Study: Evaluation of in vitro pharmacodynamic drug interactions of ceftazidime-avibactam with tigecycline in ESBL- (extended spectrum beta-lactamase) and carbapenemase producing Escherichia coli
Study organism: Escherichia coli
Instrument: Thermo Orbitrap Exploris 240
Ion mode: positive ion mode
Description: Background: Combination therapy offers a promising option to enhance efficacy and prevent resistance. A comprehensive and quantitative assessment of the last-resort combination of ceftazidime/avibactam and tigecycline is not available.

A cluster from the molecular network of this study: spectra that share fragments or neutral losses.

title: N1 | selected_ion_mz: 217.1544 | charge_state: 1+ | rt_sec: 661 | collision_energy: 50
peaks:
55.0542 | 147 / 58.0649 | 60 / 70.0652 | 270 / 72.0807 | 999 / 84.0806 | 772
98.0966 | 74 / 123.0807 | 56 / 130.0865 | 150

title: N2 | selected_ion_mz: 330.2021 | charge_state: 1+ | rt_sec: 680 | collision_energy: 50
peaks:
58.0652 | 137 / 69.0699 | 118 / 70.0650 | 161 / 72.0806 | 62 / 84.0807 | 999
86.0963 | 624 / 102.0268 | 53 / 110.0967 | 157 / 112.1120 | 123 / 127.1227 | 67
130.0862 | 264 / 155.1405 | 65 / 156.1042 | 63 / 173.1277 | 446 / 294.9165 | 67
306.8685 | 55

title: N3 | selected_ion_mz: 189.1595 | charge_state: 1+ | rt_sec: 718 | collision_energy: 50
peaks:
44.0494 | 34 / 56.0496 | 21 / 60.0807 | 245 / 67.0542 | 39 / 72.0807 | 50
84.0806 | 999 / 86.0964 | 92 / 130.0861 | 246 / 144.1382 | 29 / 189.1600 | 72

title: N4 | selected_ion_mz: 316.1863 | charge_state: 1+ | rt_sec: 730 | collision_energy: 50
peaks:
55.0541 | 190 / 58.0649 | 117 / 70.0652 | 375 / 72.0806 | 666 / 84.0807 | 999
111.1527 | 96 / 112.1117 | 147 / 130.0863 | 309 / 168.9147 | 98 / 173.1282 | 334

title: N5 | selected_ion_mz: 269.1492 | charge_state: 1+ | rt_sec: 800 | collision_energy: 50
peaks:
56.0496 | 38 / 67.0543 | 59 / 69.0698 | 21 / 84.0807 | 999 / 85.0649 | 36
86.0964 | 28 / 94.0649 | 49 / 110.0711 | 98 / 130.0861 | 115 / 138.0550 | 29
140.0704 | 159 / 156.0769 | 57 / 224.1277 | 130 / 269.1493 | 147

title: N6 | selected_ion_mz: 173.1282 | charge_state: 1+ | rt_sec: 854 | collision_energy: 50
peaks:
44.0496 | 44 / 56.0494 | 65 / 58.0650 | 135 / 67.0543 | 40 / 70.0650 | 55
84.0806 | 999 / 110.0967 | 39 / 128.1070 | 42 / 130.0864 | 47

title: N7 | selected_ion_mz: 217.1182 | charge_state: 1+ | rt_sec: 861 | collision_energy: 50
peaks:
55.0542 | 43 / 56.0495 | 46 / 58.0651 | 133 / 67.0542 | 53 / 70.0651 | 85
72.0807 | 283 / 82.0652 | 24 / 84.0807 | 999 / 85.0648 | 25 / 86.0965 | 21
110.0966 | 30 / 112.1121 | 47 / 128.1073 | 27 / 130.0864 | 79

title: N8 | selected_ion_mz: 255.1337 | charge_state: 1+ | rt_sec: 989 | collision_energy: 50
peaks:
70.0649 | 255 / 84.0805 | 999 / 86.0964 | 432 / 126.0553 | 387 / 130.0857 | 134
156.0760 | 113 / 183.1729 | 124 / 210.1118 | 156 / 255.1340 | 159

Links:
N3 vs N6: delta m/z 16.0313, +CH4
N5 vs N3: delta m/z 79.9897, +C4O2
N7 vs N6: delta m/z 43.9900, +CO2
N5 vs N8: delta m/z 14.0155, +CH2
N4 vs N7: delta m/z 99.0681, +C5H9NO
N2 vs N4: delta m/z 14.0158, +CH2
N4 vs N1: delta m/z 99.0318, +C4H5NO2

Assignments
N3: C9H20N2O2, seen as [M+H]+. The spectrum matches Nepsilon,nepsilon,nepsilon-trimethyllysine, C[N+](C)(C)CCCCC(N)C(=O)[O-] (MSI level 2).
N6: Composition C8H17N2O2+; not identified further.
N5: Ion formula probably C13H21N2O4+.
N7: Fragment formulas: 84.0807 C5H10N+, 72.0807 C4H10N+, 58.0651 C3H8N+. Ion C9H17N2O4+, likely [M+H]+ of C9H16N2O4; structure open. Class: Carboxylic acids and derivatives.
N8: Composition C12H19N2O4+; not identified further. Class: Carboxylic acids and derivatives.
N4: Ion C14H26N3O5+, likely [M+H]+ of C14H25N3O5; structure open.
N2: Composition C15H28N3O5+; not identified further.
N1: Fragments: 84.0806 C5H10N+, 72.0807 C4H10N+. Composition C10H21N2O3+; not identified further.
